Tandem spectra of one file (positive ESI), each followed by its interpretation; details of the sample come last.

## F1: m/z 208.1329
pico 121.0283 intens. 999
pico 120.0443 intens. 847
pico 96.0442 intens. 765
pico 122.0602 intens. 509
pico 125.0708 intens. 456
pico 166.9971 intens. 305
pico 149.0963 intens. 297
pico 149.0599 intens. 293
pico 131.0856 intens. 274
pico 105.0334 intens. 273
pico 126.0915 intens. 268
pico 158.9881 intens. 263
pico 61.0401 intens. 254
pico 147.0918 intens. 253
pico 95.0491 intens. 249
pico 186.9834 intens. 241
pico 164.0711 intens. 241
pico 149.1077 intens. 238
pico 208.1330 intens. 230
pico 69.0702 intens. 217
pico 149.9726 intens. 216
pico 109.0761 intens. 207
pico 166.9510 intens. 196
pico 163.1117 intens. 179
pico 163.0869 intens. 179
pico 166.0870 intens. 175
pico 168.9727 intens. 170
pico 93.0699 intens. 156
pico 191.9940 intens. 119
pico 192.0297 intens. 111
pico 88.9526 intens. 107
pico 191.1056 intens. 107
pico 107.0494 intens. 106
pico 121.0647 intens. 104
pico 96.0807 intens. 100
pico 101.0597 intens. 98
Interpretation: Ion formula C12H18NO2+; adduct and structure open. Eluted at 75 s.
Assigned peaks: 69.0702 C5H9+; 93.0699 C7H9+; 95.0491 C6H7O+; 96.0442 C5H6NO+; 96.0807 C6H10N+; 101.0597 C5H9O2+; 105.0334 C7H5O+; 107.0494 C7H7O+; 120.0443 C7H6NO+; 121.0283 C7H5O2+; 121.0647 C8H9O+; 122.0602 C7H8NO+; 126.0915 C7H12NO+; 131.0856 C10H11+; 149.0599 C9H9O2+; 149.0963 C10H13O+; 163.1117 C11H15O+; 164.0711 C9H10NO2+; 166.0870 C9H12NO2+; 191.1056 C12H15O2+; 208.1330 C12H18NO2+ (precursor)

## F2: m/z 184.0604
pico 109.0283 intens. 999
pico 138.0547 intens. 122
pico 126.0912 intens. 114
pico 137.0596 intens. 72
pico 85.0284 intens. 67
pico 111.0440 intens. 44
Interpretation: Ion C8H10NO4+, likely [M+H]+ of C8H9NO4; structure open. Class: Carboxylic acids and derivatives. Eluted at 70 s.
Assigned peaks: 85.0284 C4H5O2+; 109.0283 C6H5O2+; 111.0440 C6H7O2+; 138.0547 C7H8NO2+

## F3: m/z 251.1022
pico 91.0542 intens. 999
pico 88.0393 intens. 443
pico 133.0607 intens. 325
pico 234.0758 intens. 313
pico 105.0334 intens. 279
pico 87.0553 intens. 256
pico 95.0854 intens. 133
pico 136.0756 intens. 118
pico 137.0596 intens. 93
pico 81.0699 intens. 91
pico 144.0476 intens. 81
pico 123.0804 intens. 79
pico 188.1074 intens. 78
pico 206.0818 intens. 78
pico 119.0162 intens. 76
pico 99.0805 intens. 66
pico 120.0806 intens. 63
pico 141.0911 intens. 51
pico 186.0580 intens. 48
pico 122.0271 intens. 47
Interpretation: Ion C12H15N2O4+, likely [M+H]+ of C12H14N2O4; structure open. Eluted at 72 s.
Assigned peaks: 81.0699 C6H9+; 87.0553 C3H7N2O+; 88.0393 C3H6NO2+; 91.0542 C7H7+; 95.0854 C7H11+; 99.0805 C6H11O+; 105.0334 C7H5O+; 120.0806 C8H10N+; 123.0804 C8H11O+; 133.0607 C4H9N2O3+; 136.0756 C8H10NO+; 137.0596 C8H9O2+; 141.0911 C8H13O2+; 206.0818 C11H12NO3+; 234.0758 C12H12NO4+
Structure candidates for C12H14N2O4 [M+H]+, most likely first: 4-amino-4-oxo-2-[(2-phenylacetyl)amino]butanoic acid, NC(=O)CC(NC(=O)Cc1ccccc1)C(=O)O (0.47); 2-amino-4-oxo-4-[(2-phenylacetyl)amino]butanoic acid, NC(CC(=O)NC(=O)Cc1ccccc1)C(=O)O (0.04); other (0.49)

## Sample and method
Organism or sample type: Homo sapiens
Acquired on: Q Exactive
Study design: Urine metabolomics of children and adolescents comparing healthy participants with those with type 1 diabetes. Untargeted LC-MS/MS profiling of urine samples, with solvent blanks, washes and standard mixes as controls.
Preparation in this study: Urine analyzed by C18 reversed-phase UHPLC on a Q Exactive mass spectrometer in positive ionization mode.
Material: urine
Method: C18 RP-UHPLC positive mode, Q Exactive
Clinical group: healthy
Project: SEED Grants - - Urine
